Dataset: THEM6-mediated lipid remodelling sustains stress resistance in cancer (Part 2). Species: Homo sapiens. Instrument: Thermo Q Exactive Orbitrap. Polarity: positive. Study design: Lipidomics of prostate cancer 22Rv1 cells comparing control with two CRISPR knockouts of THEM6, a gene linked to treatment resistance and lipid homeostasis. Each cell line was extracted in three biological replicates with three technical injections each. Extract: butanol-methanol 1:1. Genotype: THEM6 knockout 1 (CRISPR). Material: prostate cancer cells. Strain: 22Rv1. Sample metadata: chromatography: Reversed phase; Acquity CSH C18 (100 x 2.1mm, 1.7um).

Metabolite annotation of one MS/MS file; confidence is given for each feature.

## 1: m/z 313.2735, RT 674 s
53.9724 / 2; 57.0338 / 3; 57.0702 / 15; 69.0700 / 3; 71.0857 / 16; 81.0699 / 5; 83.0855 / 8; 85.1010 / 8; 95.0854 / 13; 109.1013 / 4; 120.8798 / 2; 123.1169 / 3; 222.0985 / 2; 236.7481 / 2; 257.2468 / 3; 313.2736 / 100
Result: Ion formula C19H37O3+; adduct and structure open.
Peak formulas, by exact mass: 313.2736 precursor; 257.2468 C16H33O2+ loss of C3H4O; 123.1169 C9H15+; 109.1013 C8H13+; 95.0854 C7H11+; 85.1010 C6H13+; 83.0855 C6H11+; 81.0699 C6H9+; 71.0857 C5H11+; 69.0700 C5H9+; 57.0702 C4H9+; 57.0338 C3H5O+

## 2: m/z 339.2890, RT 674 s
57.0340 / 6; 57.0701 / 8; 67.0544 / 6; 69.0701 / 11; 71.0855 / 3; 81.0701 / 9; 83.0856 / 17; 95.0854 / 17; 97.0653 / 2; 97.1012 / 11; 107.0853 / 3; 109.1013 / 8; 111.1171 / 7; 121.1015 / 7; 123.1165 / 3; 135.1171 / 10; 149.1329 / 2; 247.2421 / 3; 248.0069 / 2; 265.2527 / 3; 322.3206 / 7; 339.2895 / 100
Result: Ion formula C21H39O3+; adduct and structure open.
Peak formulas, by exact mass: 339.2895 precursor; 265.2527 C18H33O+ loss of C3H6O2; 247.2421 C18H31+ loss of C3H8O3; 149.1329 C11H17+; 135.1171 C10H15+; 123.1165 C9H15+; 121.1015 C9H13+; 111.1171 C8H15+; 109.1013 C8H13+; 107.0853 C8H11+; 97.1012 C7H13+; 97.0653 C6H9O+; 95.0854 C7H11+; 83.0856 C6H11+; 81.0701 C6H9+; 71.0855 C5H11+; 69.0701 C5H9+; 67.0544 C5H7+; 57.0701 C4H9+; 57.0340 C3H5O+

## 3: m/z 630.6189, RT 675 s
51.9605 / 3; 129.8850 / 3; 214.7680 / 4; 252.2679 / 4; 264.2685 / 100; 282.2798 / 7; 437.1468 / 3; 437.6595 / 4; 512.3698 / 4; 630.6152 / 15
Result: Ion formula C42H80NO2+; adduct and structure open.
Peak formulas, by exact mass: 630.6152 precursor; 282.2798 C18H36NO+; 264.2685 C18H34N+; 252.2679 C17H34N+

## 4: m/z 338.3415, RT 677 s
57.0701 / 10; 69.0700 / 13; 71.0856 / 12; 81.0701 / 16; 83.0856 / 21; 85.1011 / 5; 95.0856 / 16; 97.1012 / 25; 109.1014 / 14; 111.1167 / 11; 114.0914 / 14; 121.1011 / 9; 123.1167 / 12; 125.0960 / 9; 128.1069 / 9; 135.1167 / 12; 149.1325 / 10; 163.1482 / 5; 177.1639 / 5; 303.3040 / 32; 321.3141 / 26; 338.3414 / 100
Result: Lipid FA 22:1 amide (C22H43NO, [M+H]+), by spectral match.
Peak formulas, by exact mass: 338.3414 precursor; 321.3141 C22H41O+ loss of NH3; 303.3040 C22H39+ loss of H2O + NH3; 177.1639 C13H21+; 163.1482 C12H19+; 149.1325 C11H17+; 135.1167 C10H15+; 128.1069 C7H14NO+; 125.0960 C8H13O+; 123.1167 C9H15+; 121.1011 C9H13+; 114.0914 C6H12NO+; 111.1167 C8H15+; 109.1014 C8H13+; 97.1012 C7H13+; 95.0856 C7H11+; 85.1011 C6H13+; 83.0856 C6H11+; 81.0701 C6H9+; 71.0856 C5H11+; 69.0700 C5H9+; 57.0701 C4H9+

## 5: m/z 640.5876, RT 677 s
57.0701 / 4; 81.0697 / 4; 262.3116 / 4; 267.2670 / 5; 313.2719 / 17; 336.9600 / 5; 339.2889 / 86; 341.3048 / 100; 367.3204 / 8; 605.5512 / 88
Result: Head-group and chain ions give diacylglycerol: DG 18:0_18:1, C39H74O5, [M+NH4]+. Double-bond positions are not determined.
Peak formulas, by exact mass: 605.5512 C39H73O4+ loss of H2O + NH3; 367.3204 C23H43O3+; 341.3048 C21H41O3+; 339.2889 C21H39O3+

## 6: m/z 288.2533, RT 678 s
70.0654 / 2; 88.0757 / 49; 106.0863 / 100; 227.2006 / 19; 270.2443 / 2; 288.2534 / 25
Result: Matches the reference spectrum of Lauryl diethanolamide. Formula C16H33NO3, ion [M+H]+, structure CCCCCCCCCCCC(=O)N(CCO)CCO. Chain, branch and double-bond positions are not determined.
Peak formulas, by exact mass: 288.2534 precursor; 227.2006 C14H27O2+ loss of C2H7NO; 106.0863 C4H12NO2+; 88.0757 C4H10NO+; 70.0654 C4H8N+

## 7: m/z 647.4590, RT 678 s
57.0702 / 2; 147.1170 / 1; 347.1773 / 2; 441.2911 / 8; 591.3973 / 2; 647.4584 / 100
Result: Ion C42H64O3P+, likely [M+H]+ of C42H63O3P; structure open.
Chance of each structure for C42H63O3P [M+H]+: Irgafos 168, CC(C)(C)c1ccc(OP(Oc2ccc(C(C)(C)C)cc2C(C)(C)C)Oc2ccc(C(C)(C)C)cc2C(C)(C)C)c(C(C)(C)C)c1: 0.44; tris(3,5-ditert-butylphenyl) phosphite, CC(C)(C)c1cc(OP(Oc2cc(C(C)(C)C)cc(C(C)(C)C)c2)Oc2cc(C(C)(C)C)cc(C(C)(C)C)c2)cc(C(C)(C)C)c1: 0.03; not listed: 0.53
Peak formulas, by exact mass: 647.4584 precursor; 591.3973 C38H56O3P+ loss of C4H8; 347.1773 C20H28O3P+; 147.1170 C11H15+; 57.0702 C4H9+

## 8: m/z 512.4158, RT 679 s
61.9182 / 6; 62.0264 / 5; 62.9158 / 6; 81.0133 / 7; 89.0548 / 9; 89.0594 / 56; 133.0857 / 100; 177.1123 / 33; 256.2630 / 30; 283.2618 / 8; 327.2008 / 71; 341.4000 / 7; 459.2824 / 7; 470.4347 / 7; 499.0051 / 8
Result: Ion formula C26H58NO8+; adduct and structure open.
Peak formulas, by exact mass: 327.2008 C14H31O8+; 256.2630 C16H34NO+; 177.1123 C8H17O4+; 133.0857 C6H13O3+; 89.0594 C4H9O2+

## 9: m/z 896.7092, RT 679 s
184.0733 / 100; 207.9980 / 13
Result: Lipid: PC 44:3 (C52H98NO8P, [M+H]+).
Peak formulas, by exact mass: 184.0733 C5H15NO4P+

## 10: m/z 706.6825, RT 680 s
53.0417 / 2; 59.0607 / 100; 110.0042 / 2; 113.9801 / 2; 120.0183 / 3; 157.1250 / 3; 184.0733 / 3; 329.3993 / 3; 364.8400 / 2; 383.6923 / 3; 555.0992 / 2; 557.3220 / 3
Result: Unknown.

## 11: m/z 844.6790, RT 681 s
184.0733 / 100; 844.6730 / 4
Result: Ion C48H95NO8P+, likely [M+H]+ of C48H94NO8P; structure open.
Peak formulas, by exact mass: 844.6730 precursor; 184.0733 C5H15NO4P+

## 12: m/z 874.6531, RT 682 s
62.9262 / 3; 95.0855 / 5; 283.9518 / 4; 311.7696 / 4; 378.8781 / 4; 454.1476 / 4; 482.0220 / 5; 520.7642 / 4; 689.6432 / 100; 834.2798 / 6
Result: Lipid: PS 42:1 (C48H92NO10P, [M+H]+).
Peak formulas, by exact mass: 689.6432 C45H85O4+; 95.0855 C7H11+

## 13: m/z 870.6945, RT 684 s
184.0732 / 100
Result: [M+H]+ of PC 42:2, C50H96NO8P (rule-based lipid annotation).
Peak formulas, by exact mass: 184.0732 C5H15NO4P+

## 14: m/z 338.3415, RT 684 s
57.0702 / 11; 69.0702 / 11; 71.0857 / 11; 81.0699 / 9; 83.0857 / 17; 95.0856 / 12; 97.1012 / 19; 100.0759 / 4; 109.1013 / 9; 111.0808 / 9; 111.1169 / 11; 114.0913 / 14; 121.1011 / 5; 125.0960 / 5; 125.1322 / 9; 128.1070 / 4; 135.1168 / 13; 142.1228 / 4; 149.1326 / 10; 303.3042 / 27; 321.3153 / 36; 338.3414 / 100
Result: Ion C22H44NO+, likely [M+H]+ of C22H43NO; structure open.
Peak formulas, by exact mass: 338.3414 precursor; 321.3153 C22H41O+ loss of NH3; 303.3042 C22H39+ loss of H2O + NH3; 149.1326 C11H17+; 142.1228 C8H16NO+; 135.1168 C10H15+; 128.1070 C7H14NO+; 125.1322 C9H17+; 125.0960 C8H13O+; 121.1011 C9H13+; 114.0913 C6H12NO+; 111.1169 C8H15+; 111.0808 C7H11O+; 109.1013 C8H13+; 100.0759 C5H10NO+; 97.1012 C7H13+; 95.0856 C7H11+; 83.0857 C6H11+; 81.0699 C6H9+; 71.0857 C5H11+; 69.0702 C5H9+; 57.0702 C4H9+

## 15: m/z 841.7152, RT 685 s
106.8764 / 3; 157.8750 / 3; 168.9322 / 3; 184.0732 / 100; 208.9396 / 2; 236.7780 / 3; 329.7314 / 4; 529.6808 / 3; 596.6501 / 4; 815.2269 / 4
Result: [M+H]+ of SM 44:2;O2, C49H97N2O6P (rule-based lipid annotation).
Peak formulas, by exact mass: 184.0732 C5H15NO4P+

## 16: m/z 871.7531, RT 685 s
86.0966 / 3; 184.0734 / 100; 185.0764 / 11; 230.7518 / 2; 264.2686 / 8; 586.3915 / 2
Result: No confident match or formula.

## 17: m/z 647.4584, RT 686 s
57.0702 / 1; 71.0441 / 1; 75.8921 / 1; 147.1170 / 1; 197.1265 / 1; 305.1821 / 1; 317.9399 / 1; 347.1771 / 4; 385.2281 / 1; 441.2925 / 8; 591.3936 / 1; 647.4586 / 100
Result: Ion C42H64O3P+, likely [M+H]+ of C42H63O3P; structure open.
Chance of each structure for C42H63O3P [M+H]+: Irgafos 168, CC(C)(C)c1ccc(OP(Oc2ccc(C(C)(C)C)cc2C(C)(C)C)Oc2ccc(C(C)(C)C)cc2C(C)(C)C)c(C(C)(C)C)c1: 0.43; tris(3,5-ditert-butylphenyl) phosphite, CC(C)(C)c1cc(OP(Oc2cc(C(C)(C)C)cc(C(C)(C)C)c2)Oc2cc(C(C)(C)C)cc(C(C)(C)C)c2)cc(C(C)(C)C)c1: 0.03; not listed: 0.54
Peak formulas, by exact mass: 647.4586 precursor; 591.3936 C38H56O3P+ loss of C4H8; 347.1771 C20H28O3P+; 147.1170 C11H15+; 57.0702 C4H9+

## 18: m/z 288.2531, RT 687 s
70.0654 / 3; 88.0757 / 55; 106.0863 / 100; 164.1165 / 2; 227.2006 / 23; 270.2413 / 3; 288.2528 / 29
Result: [M+H]+ of Lauryl diethanolamide (C16H33NO3); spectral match. C(CCCCCCCC)CCC(=O)N(CCO)CCO Chain isomers are possible.
Peak formulas, by exact mass: 288.2528 precursor; 227.2006 C14H27O2+ loss of C2H7NO; 106.0863 C4H12NO2+; 88.0757 C4H10NO+; 70.0654 C4H8N+

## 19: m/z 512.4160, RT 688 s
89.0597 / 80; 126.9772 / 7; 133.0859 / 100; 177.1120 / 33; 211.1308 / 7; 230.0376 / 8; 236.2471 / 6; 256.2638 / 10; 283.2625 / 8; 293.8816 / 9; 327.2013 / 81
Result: Ion C26H58NO8+, likely [M+NH4]+ of C26H54O8; structure open.
Chance of each structure for C26H54O8 [M+NH4]+: Dodecylheptaglycol, CCCCCCCCCCCCOCCOCCOCCOCCOCCOCCOCCO: 0.30; CCCCCCCCCCC(C)OCCOCCOCCOCCOCCOCCOCCO (in silico): 0.05; not listed: 0.65
Peak formulas, by exact mass: 327.2013 C14H31O8+; 256.2638 C16H34NO+; 177.1120 C8H17O4+; 133.0859 C6H13O3+; 89.0597 C4H9O2+

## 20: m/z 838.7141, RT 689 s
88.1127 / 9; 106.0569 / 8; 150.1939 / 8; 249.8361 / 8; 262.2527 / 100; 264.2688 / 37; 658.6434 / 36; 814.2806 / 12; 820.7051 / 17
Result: [M+H]+ of HexCer 44:2;O2, C50H95NO8 (rule-based lipid annotation). Sum composition; the individual chains are not resolved.
Peak formulas, by exact mass: 820.7051 C50H94NO7+ loss of H2O; 658.6434 C48H82+•; 264.2688 C18H34N+; 262.2527 C18H32N+; 88.1127 C5H14N+

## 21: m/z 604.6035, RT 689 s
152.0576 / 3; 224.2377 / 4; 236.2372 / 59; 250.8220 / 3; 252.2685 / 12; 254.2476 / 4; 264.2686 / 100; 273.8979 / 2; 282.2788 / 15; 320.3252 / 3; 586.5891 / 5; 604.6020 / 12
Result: Level 3: Cer 40:1;O2 | C40H79NO3 | [M+H-H2O]+.
Peak formulas, by exact mass: 604.6020 precursor; 282.2788 C18H36NO+; 264.2686 C18H34N+; 252.2685 C17H34N+; 236.2372 C16H30N+

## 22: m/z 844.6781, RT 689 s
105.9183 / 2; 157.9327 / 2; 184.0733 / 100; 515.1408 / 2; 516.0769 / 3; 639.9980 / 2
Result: Level 3: PC 40:1 | C48H94NO8P | [M+H]+.
Peak formulas, by exact mass: 184.0733 C5H15NO4P+

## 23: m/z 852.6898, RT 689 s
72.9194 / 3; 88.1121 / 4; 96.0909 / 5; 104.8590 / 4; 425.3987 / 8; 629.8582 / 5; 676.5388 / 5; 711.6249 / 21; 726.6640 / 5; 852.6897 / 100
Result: No confident match or formula.

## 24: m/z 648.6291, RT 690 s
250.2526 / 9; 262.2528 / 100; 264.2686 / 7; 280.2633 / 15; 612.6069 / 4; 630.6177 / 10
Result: Ion formula C42H82NO3+; adduct and structure open.
Peak formulas, by exact mass: 630.6177 C42H80NO2+ loss of H2O; 280.2633 C18H34NO+; 264.2686 C18H34N+; 262.2528 C18H32N+; 250.2526 C17H32N+

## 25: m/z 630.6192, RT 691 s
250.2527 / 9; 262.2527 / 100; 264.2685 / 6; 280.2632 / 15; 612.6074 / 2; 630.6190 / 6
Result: Ion formula C42H80NO2+; adduct and structure open.
Peak formulas, by exact mass: 630.6190 precursor; 280.2632 C18H34NO+; 264.2685 C18H34N+; 262.2527 C18H32N+; 250.2527 C17H32N+
